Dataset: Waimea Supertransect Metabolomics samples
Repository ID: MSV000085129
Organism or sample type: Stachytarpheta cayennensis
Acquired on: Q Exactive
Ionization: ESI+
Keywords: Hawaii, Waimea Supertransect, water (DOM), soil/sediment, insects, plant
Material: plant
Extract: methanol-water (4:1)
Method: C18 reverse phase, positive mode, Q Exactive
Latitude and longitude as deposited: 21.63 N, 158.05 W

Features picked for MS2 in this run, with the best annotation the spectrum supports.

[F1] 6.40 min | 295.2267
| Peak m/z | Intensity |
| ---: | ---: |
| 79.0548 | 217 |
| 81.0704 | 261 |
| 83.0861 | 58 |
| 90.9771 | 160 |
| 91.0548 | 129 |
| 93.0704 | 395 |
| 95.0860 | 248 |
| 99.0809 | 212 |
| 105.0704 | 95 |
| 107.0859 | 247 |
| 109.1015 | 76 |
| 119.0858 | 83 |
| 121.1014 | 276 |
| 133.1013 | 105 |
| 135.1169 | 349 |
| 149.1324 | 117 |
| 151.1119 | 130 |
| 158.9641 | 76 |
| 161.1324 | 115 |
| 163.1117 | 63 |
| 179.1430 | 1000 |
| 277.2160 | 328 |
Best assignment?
Likely formula C18H30O3 ([M+H]+, ion C18H31O3+). (p = 0.93).
Assigned peaks: 79.0548 C6H7+; 81.0704 C6H9+; 83.0861 C6H11+; 91.0548 C7H7+; 93.0704 C7H9+; 95.0860 C7H11+; 99.0809 C6H11O+ (loss of C12H20O2); 105.0704 C8H9+ (loss of C10H22O3); 107.0859 C8H11+ (loss of C10H20O3); 109.1015 C8H13+ (loss of C10H18O3); 119.0858 C9H11+ (loss of C9H20O3); 121.1014 C9H13+ (loss of C9H18O3); 133.1013 C10H13+ (loss of C8H18O3); 135.1169 C10H15+ (loss of C8H16O3); 149.1324 C11H17+ (loss of C7H14O3); 151.1119 C10H15O+ (loss of C8H16O2); 161.1324 C12H17+ (loss of C6H14O3); 163.1117 C11H15O+ (loss of C7H16O2); 179.1430 C12H19O+ (loss of C6H12O2); 277.2160 C18H29O2+ (loss of H2O)

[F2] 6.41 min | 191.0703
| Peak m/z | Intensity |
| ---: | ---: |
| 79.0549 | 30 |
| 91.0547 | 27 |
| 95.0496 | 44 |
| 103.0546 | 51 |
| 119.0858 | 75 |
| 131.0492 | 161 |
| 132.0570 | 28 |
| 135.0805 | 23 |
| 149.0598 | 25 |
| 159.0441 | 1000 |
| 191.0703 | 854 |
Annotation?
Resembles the [M+H-H2O]+ spectrum of Sinapyl alcohol (COc1cc(C=CCO)cc(OC)c1O, m/z 193.0859); the precursor differs by -H2. 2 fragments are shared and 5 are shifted. Ion formula C11H11O3+. The link is tentative.
Assigned peaks: 79.0549 C6H7+ (loss of C5H4O3); 91.0547 C7H7+ (loss of C4H4O3); 95.0496 C6H7O+ (loss of C5H4O2); 103.0546 C8H7+ (loss of C3H4O3); 119.0858 C9H11+ (loss of C2O3); 131.0492 C9H7O+ (loss of C2H4O2); 135.0805 C9H11O+ (loss of C2O2); 149.0598 C9H9O2+ (loss of C2H2O); 159.0441 C10H7O2+ (loss of CH4O); 191.0703 precursor

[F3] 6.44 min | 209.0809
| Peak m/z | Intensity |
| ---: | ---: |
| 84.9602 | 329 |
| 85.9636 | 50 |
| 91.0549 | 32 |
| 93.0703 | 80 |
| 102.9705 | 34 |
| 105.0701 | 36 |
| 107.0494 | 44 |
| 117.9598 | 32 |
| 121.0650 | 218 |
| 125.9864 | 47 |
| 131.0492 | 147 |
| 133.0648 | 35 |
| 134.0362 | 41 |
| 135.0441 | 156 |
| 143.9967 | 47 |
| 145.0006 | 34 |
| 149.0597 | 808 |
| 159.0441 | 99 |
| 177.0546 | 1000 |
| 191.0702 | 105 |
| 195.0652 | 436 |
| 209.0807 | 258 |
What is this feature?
The ion is C11H13O4+. (p = 1.00).
Assigned peaks: 93.0703 C7H9+ (loss of C4H4O4); 107.0494 C7H7O+ (loss of C4H6O3); 121.0650 C8H9O+ (loss of C3H4O3); 131.0492 C9H7O+ (loss of C2H6O3); 135.0441 C8H7O2+ (loss of C3H6O2); 149.0597 C9H9O2+ (loss of C2H4O2); 159.0441 C10H7O2+ (loss of CH6O2); 177.0546 C10H9O3+ (loss of CH4O); 191.0702 C11H11O3+ (loss of H2O); 195.0652 C10H11O4+ (loss of CH2); 209.0807 precursor

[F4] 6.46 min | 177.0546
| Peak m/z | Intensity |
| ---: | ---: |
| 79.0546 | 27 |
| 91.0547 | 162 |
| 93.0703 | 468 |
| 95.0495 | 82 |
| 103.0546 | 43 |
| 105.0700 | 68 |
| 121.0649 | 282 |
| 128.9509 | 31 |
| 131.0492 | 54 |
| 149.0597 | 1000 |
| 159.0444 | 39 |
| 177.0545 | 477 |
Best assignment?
The ion is C10H9O3+. Likely class: Benzofurans. (p = 1.00).
Assigned peaks: 91.0547 C7H7+ (loss of C3H2O3); 93.0703 C7H9+ (loss of C3O3); 95.0495 C6H7O+ (loss of C4H2O2); 103.0546 C8H7+ (loss of C2H2O3); 105.0700 C8H9+ (loss of C2O3); 121.0649 C8H9O+ (loss of C2O2); 131.0492 C9H7O+ (loss of CH2O2); 149.0597 C9H9O2+ (loss of CO); 177.0545 precursor

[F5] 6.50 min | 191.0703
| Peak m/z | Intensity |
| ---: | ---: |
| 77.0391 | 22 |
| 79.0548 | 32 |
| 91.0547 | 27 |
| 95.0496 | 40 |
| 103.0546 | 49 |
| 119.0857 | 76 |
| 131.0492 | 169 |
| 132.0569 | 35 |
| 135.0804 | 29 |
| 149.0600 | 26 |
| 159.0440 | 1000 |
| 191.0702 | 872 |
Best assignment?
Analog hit: Sinapyl alcohol | COc1cc(C=CCO)cc(OC)c1O | [M+H-H2O]+ | delta -2.0157 | -H2. 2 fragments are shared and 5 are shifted. Ion formula C11H11O3+. The formula is firmer than the structure.
Assigned peaks: 77.0391 C6H5+ (loss of C5H6O3); 79.0548 C6H7+ (loss of C5H4O3); 91.0547 C7H7+ (loss of C4H4O3); 95.0496 C6H7O+ (loss of C5H4O2); 103.0546 C8H7+ (loss of C3H4O3); 119.0857 C9H11+ (loss of C2O3); 131.0492 C9H7O+ (loss of C2H4O2); 135.0804 C9H11O+ (loss of C2O2); 149.0600 C9H9O2+ (loss of C2H2O); 159.0440 C10H7O2+ (loss of CH4O); 191.0702 precursor

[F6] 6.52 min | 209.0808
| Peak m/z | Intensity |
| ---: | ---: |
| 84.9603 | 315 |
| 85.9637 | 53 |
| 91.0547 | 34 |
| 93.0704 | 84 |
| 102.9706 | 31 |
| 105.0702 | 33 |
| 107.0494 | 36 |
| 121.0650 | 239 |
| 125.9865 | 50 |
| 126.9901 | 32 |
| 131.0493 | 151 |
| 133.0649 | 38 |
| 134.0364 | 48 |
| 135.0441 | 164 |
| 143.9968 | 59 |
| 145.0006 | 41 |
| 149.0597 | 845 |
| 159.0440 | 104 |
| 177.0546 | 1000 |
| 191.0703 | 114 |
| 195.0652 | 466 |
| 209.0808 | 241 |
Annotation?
The ion is C11H13O4+. (p = 1.00).
Assigned peaks: 93.0704 C7H9+ (loss of C4H4O4); 121.0650 C8H9O+ (loss of C3H4O3); 131.0493 C9H7O+ (loss of C2H6O3); 135.0441 C8H7O2+ (loss of C3H6O2); 149.0597 C9H9O2+ (loss of C2H4O2); 159.0440 C10H7O2+ (loss of CH6O2); 177.0546 C10H9O3+ (loss of CH4O); 191.0703 C11H11O3+ (loss of H2O); 195.0652 C10H11O4+ (loss of CH2); 209.0808 precursor

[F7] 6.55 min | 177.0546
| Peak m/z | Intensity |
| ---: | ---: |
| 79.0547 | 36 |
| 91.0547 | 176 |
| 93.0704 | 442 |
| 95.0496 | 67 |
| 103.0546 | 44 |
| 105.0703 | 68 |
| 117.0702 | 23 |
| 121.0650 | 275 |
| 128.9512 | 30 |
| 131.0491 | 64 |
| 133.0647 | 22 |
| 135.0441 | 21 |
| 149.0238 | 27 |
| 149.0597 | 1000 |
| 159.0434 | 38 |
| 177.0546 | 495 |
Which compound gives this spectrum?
The ion is C10H9O3+. (p = 1.00).
Assigned peaks: 91.0547 C7H7+ (loss of C3H2O3); 93.0704 C7H9+ (loss of C3O3); 95.0496 C6H7O+ (loss of C4H2O2); 103.0546 C8H7+ (loss of C2H2O3); 105.0703 C8H9+ (loss of C2O3); 121.0650 C8H9O+ (loss of C2O2); 131.0491 C9H7O+ (loss of CH2O2); 149.0597 C9H9O2+ (loss of CO); 177.0546 precursor

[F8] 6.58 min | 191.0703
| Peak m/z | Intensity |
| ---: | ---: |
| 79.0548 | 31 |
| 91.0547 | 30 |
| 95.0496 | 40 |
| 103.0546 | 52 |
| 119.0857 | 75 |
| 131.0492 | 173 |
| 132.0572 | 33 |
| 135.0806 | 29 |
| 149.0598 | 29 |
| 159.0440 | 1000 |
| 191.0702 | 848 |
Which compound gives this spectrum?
Level 3: related to the [M+H-H2O]+ ion of Sinapyl alcohol, COc1cc(C=CCO)cc(OC)c1O, with -H2 (-2.0157 Da). (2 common, 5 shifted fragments) Ion formula C11H11O3+. The scaffold is a hypothesis.
Assigned peaks: 79.0548 C6H7+ (loss of C5H4O3); 91.0547 C7H7+ (loss of C4H4O3); 95.0496 C6H7O+ (loss of C5H4O2); 103.0546 C8H7+ (loss of C3H4O3); 119.0857 C9H11+ (loss of C2O3); 131.0492 C9H7O+ (loss of C2H4O2); 135.0806 C9H11O+ (loss of C2O2); 149.0598 C9H9O2+ (loss of C2H2O); 159.0440 C10H7O2+ (loss of CH4O); 191.0702 precursor

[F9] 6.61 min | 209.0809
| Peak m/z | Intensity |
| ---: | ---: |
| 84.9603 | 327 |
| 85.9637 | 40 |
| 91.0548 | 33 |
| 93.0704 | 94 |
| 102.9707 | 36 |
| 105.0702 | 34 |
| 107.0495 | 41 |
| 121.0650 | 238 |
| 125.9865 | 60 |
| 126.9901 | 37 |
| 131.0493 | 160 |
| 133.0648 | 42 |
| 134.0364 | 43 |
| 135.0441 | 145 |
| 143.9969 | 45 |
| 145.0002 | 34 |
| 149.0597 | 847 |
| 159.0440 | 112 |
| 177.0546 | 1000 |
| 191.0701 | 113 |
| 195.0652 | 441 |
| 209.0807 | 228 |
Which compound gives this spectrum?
The ion is C11H13O4+. (p = 1.00).
Assigned peaks: 93.0704 C7H9+ (loss of C4H4O4); 107.0495 C7H7O+ (loss of C4H6O3); 121.0650 C8H9O+ (loss of C3H4O3); 131.0493 C9H7O+ (loss of C2H6O3); 133.0648 C9H9O+ (loss of C2H4O3); 135.0441 C8H7O2+ (loss of C3H6O2); 149.0597 C9H9O2+ (loss of C2H4O2); 159.0440 C10H7O2+ (loss of CH6O2); 177.0546 C10H9O3+ (loss of CH4O); 191.0701 C11H11O3+ (loss of H2O); 195.0652 C10H11O4+ (loss of CH2); 209.0807 precursor

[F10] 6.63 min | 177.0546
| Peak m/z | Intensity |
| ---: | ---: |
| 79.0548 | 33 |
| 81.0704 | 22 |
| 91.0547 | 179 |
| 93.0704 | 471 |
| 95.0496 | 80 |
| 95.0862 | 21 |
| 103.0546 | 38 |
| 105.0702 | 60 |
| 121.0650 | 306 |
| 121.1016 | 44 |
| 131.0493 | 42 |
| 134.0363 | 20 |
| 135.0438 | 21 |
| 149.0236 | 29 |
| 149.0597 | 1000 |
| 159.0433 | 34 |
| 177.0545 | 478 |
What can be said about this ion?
The ion is C10H9O3+. (p = 1.00).
Assigned peaks: 91.0547 C7H7+ (loss of C3H2O3); 93.0704 C7H9+ (loss of C3O3); 95.0496 C6H7O+ (loss of C4H2O2); 105.0702 C8H9+ (loss of C2O3); 121.0650 C8H9O+ (loss of C2O2); 131.0493 C9H7O+ (loss of CH2O2); 149.0597 C9H9O2+ (loss of CO); 177.0545 precursor

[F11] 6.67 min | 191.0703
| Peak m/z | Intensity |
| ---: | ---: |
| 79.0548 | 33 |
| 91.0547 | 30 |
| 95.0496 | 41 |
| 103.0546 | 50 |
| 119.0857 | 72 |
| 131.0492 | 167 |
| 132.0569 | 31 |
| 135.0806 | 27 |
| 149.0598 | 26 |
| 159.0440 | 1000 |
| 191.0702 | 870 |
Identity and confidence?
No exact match. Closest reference: Sinapyl alcohol, COc1cc(C=CCO)cc(OC)c1O ([M+H-H2O]+ 193.0859), shifted by -2.0157 (-H2). 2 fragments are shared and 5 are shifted. Ion formula C11H11O3+. Treat the relationship as a lead only.
Assigned peaks: 79.0548 C6H7+ (loss of C5H4O3); 91.0547 C7H7+ (loss of C4H4O3); 95.0496 C6H7O+ (loss of C5H4O2); 103.0546 C8H7+ (loss of C3H4O3); 119.0857 C9H11+ (loss of C2O3); 131.0492 C9H7O+ (loss of C2H4O2); 135.0806 C9H11O+ (loss of C2O2); 149.0598 C9H9O2+ (loss of C2H2O); 159.0440 C10H7O2+ (loss of CH4O); 191.0702 precursor

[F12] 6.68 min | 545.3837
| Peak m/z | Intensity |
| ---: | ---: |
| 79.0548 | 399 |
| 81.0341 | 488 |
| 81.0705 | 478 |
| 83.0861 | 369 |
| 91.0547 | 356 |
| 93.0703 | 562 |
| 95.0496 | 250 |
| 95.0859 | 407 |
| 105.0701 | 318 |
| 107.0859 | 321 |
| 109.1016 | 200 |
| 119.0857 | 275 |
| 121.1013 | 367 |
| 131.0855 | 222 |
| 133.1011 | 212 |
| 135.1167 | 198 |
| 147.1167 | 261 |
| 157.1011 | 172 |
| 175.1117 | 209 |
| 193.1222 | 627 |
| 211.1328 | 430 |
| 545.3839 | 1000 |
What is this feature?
The ion is C33H53O6+. (p = 0.94).
Assigned peaks: 79.0548 C6H7+; 81.0341 C5H5O+; 81.0705 C6H9+; 83.0861 C6H11+; 91.0547 C7H7+; 93.0703 C7H9+; 95.0496 C6H7O+; 95.0859 C7H11+; 105.0701 C8H9+; 107.0859 C8H11+; 109.1016 C8H13+; 119.0857 C9H11+; 121.1013 C9H13+; 131.0855 C10H11+; 133.1011 C10H13+; 135.1167 C10H15+; 147.1167 C11H15+; 157.1011 C12H13+; 175.1117 C12H15O+; 193.1222 C12H17O2+; 211.1328 C12H19O3+; 545.3839 precursor

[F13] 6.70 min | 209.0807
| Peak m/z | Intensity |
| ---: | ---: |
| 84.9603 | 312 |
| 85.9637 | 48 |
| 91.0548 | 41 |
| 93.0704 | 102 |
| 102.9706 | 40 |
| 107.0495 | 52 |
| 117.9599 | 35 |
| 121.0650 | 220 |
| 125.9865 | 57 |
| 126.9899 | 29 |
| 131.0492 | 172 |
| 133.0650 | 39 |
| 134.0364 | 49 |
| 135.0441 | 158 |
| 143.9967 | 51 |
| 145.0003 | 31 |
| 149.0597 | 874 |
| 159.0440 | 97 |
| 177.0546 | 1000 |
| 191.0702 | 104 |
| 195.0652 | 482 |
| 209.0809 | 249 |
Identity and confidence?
The ion is C11H13O4+. (p = 1.00).
Assigned peaks: 91.0548 C7H7+ (loss of C4H6O4); 93.0704 C7H9+ (loss of C4H4O4); 107.0495 C7H7O+ (loss of C4H6O3); 121.0650 C8H9O+ (loss of C3H4O3); 131.0492 C9H7O+ (loss of C2H6O3); 135.0441 C8H7O2+ (loss of C3H6O2); 149.0597 C9H9O2+ (loss of C2H4O2); 159.0440 C10H7O2+ (loss of CH6O2); 177.0546 C10H9O3+ (loss of CH4O); 191.0702 C11H11O3+ (loss of H2O); 195.0652 C10H11O4+ (loss of CH2); 209.0809 precursor

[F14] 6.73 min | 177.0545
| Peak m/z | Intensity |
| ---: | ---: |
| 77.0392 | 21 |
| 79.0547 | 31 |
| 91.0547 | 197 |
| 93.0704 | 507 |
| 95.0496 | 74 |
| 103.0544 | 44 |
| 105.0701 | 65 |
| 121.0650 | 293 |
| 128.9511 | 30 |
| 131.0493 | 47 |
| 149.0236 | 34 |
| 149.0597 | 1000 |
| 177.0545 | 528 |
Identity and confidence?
The ion is C10H9O3+. Likely class: Benzofurans. (p = 1.00).
Assigned peaks: 91.0547 C7H7+ (loss of C3H2O3); 93.0704 C7H9+ (loss of C3O3); 95.0496 C6H7O+ (loss of C4H2O2); 103.0544 C8H7+ (loss of C2H2O3); 105.0701 C8H9+ (loss of C2O3); 121.0650 C8H9O+ (loss of C2O2); 131.0493 C9H7O+ (loss of CH2O2); 149.0597 C9H9O2+ (loss of CO); 177.0545 precursor

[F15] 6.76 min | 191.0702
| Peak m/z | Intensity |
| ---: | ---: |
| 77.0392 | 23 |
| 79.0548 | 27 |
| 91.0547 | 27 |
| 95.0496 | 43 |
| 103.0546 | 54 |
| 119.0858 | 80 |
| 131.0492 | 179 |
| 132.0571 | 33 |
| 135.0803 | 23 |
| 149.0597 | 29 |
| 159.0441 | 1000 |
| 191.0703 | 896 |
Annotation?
Level 3: related to the [M+H-H2O]+ ion of Sinapyl alcohol, COc1cc(C=CCO)cc(OC)c1O, with -H2 (-2.0157 Da). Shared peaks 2, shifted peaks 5. That gives C11H11O3+. Treat the relationship as a lead only.
Assigned peaks: 77.0392 C6H5+ (loss of C5H6O3); 79.0548 C6H7+ (loss of C5H4O3); 91.0547 C7H7+ (loss of C4H4O3); 95.0496 C6H7O+ (loss of C5H4O2); 103.0546 C8H7+ (loss of C3H4O3); 119.0858 C9H11+ (loss of C2O3); 131.0492 C9H7O+ (loss of C2H4O2); 135.0803 C9H11O+ (loss of C2O2); 149.0597 C9H9O2+ (loss of C2H2O); 159.0441 C10H7O2+ (loss of CH4O); 191.0703 precursor

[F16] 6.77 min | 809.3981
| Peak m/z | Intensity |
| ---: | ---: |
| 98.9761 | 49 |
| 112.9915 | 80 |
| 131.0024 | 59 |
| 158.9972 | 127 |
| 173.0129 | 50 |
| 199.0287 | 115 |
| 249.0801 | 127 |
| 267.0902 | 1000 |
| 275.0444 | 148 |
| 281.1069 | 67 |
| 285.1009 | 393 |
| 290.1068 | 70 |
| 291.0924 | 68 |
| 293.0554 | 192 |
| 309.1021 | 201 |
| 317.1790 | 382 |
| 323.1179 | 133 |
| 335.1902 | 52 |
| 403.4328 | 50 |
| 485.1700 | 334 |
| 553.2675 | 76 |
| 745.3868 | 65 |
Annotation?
Not annotated.

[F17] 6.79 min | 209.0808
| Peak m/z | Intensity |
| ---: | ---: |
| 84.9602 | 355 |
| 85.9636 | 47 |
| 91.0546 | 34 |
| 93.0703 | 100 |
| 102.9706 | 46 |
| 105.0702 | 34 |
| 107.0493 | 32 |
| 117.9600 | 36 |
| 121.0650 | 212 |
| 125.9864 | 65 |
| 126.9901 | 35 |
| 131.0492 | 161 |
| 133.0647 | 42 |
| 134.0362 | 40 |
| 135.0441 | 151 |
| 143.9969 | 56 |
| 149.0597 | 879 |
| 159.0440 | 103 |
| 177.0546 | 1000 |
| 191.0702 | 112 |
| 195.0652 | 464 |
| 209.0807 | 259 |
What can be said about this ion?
The ion is C11H13O4+. (p = 1.00).
Assigned peaks: 93.0703 C7H9+ (loss of C4H4O4); 121.0650 C8H9O+ (loss of C3H4O3); 131.0492 C9H7O+ (loss of C2H6O3); 133.0647 C9H9O+ (loss of C2H4O3); 135.0441 C8H7O2+ (loss of C3H6O2); 149.0597 C9H9O2+ (loss of C2H4O2); 159.0440 C10H7O2+ (loss of CH6O2); 177.0546 C10H9O3+ (loss of CH4O); 191.0702 C11H11O3+ (loss of H2O); 195.0652 C10H11O4+ (loss of CH2); 209.0807 precursor

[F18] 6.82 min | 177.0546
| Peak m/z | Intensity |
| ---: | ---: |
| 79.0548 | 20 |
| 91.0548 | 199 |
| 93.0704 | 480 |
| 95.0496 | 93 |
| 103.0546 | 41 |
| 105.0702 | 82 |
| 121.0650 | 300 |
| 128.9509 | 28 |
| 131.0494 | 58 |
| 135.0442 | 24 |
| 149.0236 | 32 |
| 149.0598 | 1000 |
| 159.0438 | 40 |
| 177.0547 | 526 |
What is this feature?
The ion is C10H9O3+. Likely class: Benzofurans. (p = 1.00).
Assigned peaks: 91.0548 C7H7+ (loss of C3H2O3); 93.0704 C7H9+ (loss of C3O3); 95.0496 C6H7O+ (loss of C4H2O2); 103.0546 C8H7+ (loss of C2H2O3); 105.0702 C8H9+ (loss of C2O3); 121.0650 C8H9O+ (loss of C2O2); 131.0494 C9H7O+ (loss of CH2O2); 149.0598 C9H9O2+ (loss of CO); 159.0438 C10H7O2+ (loss of H2O); 177.0547 precursor

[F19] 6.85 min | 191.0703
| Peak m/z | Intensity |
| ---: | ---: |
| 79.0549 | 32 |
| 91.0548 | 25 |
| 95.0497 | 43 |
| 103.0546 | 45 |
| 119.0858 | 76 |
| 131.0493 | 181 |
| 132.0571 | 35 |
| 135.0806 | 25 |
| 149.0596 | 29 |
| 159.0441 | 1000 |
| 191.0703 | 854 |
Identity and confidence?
Level 3: related to the [M+H-H2O]+ ion of Sinapyl alcohol, COc1cc(C=CCO)cc(OC)c1O, with -H2 (-2.0157 Da). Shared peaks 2, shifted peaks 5. Ion formula C11H11O3+. Treat the relationship as a lead only.
Assigned peaks: 79.0549 C6H7+ (loss of C5H4O3); 91.0548 C7H7+ (loss of C4H4O3); 95.0497 C6H7O+ (loss of C5H4O2); 103.0546 C8H7+ (loss of C3H4O3); 119.0858 C9H11+ (loss of C2O3); 131.0493 C9H7O+ (loss of C2H4O2); 135.0806 C9H11O+ (loss of C2O2); 149.0596 C9H9O2+ (loss of C2H2O); 159.0441 C10H7O2+ (loss of CH4O); 191.0703 precursor

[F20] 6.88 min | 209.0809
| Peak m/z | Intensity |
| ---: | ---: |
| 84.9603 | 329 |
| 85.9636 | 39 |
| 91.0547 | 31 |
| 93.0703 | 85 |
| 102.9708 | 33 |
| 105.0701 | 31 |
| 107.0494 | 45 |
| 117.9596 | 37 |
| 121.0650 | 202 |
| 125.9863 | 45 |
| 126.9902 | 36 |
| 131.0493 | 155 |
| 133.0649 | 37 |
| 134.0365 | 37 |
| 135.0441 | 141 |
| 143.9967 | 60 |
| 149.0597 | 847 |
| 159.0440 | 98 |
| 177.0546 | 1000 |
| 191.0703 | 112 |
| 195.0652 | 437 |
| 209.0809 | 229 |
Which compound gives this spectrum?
The ion is C11H13O4+. (p = 1.00).
Assigned peaks: 93.0703 C7H9+ (loss of C4H4O4); 107.0494 C7H7O+ (loss of C4H6O3); 121.0650 C8H9O+ (loss of C3H4O3); 131.0493 C9H7O+ (loss of C2H6O3); 135.0441 C8H7O2+ (loss of C3H6O2); 149.0597 C9H9O2+ (loss of C2H4O2); 159.0440 C10H7O2+ (loss of CH6O2); 177.0546 C10H9O3+ (loss of CH4O); 191.0703 C11H11O3+ (loss of H2O); 195.0652 C10H11O4+ (loss of CH2); 209.0809 precursor

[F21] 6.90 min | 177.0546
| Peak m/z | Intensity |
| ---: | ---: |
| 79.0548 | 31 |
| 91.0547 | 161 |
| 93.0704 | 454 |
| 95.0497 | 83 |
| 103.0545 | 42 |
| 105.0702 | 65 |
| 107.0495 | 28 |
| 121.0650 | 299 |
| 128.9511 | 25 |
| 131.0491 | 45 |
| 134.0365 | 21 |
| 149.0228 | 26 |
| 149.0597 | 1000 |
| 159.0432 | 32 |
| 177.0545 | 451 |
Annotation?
The ion is C10H9O3+. Likely class: Benzofurans. (p = 1.00).
Assigned peaks: 91.0547 C7H7+ (loss of C3H2O3); 93.0704 C7H9+ (loss of C3O3); 95.0497 C6H7O+ (loss of C4H2O2); 103.0545 C8H7+ (loss of C2H2O3); 105.0702 C8H9+ (loss of C2O3); 121.0650 C8H9O+ (loss of C2O2); 131.0491 C9H7O+ (loss of CH2O2); 149.0597 C9H9O2+ (loss of CO); 177.0545 precursor

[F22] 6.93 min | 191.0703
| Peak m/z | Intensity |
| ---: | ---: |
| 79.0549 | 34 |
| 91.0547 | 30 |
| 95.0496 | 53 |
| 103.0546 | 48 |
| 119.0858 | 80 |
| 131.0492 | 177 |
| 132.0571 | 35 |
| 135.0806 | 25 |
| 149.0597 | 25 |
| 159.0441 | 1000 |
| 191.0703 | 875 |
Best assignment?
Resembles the [M+H-H2O]+ spectrum of Sinapyl alcohol (COc1cc(C=CCO)cc(OC)c1O, m/z 193.0859); the precursor differs by -H2. 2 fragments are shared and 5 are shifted. That gives C11H11O3+. Treat the relationship as a lead only.
Assigned peaks: 79.0549 C6H7+ (loss of C5H4O3); 91.0547 C7H7+ (loss of C4H4O3); 95.0496 C6H7O+ (loss of C5H4O2); 103.0546 C8H7+ (loss of C3H4O3); 119.0858 C9H11+ (loss of C2O3); 131.0492 C9H7O+ (loss of C2H4O2); 135.0806 C9H11O+ (loss of C2O2); 149.0597 C9H9O2+ (loss of C2H2O); 159.0441 C10H7O2+ (loss of CH4O); 191.0703 precursor

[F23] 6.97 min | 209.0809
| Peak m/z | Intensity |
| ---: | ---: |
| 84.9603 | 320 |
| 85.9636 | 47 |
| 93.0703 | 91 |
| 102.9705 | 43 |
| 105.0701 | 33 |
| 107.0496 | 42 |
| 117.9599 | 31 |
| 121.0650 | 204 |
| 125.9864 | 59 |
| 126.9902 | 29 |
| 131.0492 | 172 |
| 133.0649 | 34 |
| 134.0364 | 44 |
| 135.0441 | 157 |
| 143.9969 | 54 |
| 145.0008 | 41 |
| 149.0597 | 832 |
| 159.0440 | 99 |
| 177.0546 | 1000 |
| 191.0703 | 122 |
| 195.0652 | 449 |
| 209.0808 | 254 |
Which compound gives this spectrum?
The ion is C11H13O4+. (p = 1.00).
Assigned peaks: 93.0703 C7H9+ (loss of C4H4O4); 107.0496 C7H7O+ (loss of C4H6O3); 121.0650 C8H9O+ (loss of C3H4O3); 131.0492 C9H7O+ (loss of C2H6O3); 135.0441 C8H7O2+ (loss of C3H6O2); 149.0597 C9H9O2+ (loss of C2H4O2); 159.0440 C10H7O2+ (loss of CH6O2); 177.0546 C10H9O3+ (loss of CH4O); 191.0703 C11H11O3+ (loss of H2O); 195.0652 C10H11O4+ (loss of CH2); 209.0808 precursor

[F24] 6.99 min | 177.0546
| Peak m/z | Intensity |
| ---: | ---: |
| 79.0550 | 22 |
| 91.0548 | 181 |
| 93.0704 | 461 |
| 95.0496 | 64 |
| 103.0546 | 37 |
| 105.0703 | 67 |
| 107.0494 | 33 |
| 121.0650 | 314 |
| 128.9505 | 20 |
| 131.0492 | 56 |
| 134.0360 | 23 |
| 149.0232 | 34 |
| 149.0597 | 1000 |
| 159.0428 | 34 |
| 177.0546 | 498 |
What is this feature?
The ion is C10H9O3+. Likely class: Benzofurans. (p = 1.00).
Assigned peaks: 91.0548 C7H7+ (loss of C3H2O3); 93.0704 C7H9+ (loss of C3O3); 95.0496 C6H7O+ (loss of C4H2O2); 105.0703 C8H9+ (loss of C2O3); 121.0650 C8H9O+ (loss of C2O2); 131.0492 C9H7O+ (loss of CH2O2); 149.0597 C9H9O2+ (loss of CO); 177.0546 precursor

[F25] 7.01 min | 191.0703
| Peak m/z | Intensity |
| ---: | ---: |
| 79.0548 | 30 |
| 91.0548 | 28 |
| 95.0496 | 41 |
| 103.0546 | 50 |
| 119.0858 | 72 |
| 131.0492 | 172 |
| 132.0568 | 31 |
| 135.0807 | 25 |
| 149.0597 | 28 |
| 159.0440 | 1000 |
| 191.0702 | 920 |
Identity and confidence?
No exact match. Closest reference: Sinapyl alcohol, COc1cc(C=CCO)cc(OC)c1O ([M+H-H2O]+ 193.0859), shifted by -2.0157 (-H2). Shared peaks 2, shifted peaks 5. Ion formula C11H11O3+. Treat the relationship as a lead only.
Assigned peaks: 79.0548 C6H7+ (loss of C5H4O3); 91.0548 C7H7+ (loss of C4H4O3); 95.0496 C6H7O+ (loss of C5H4O2); 103.0546 C8H7+ (loss of C3H4O3); 119.0858 C9H11+ (loss of C2O3); 131.0492 C9H7O+ (loss of C2H4O2); 135.0807 C9H11O+ (loss of C2O2); 149.0597 C9H9O2+ (loss of C2H2O); 159.0440 C10H7O2+ (loss of CH4O); 191.0702 precursor
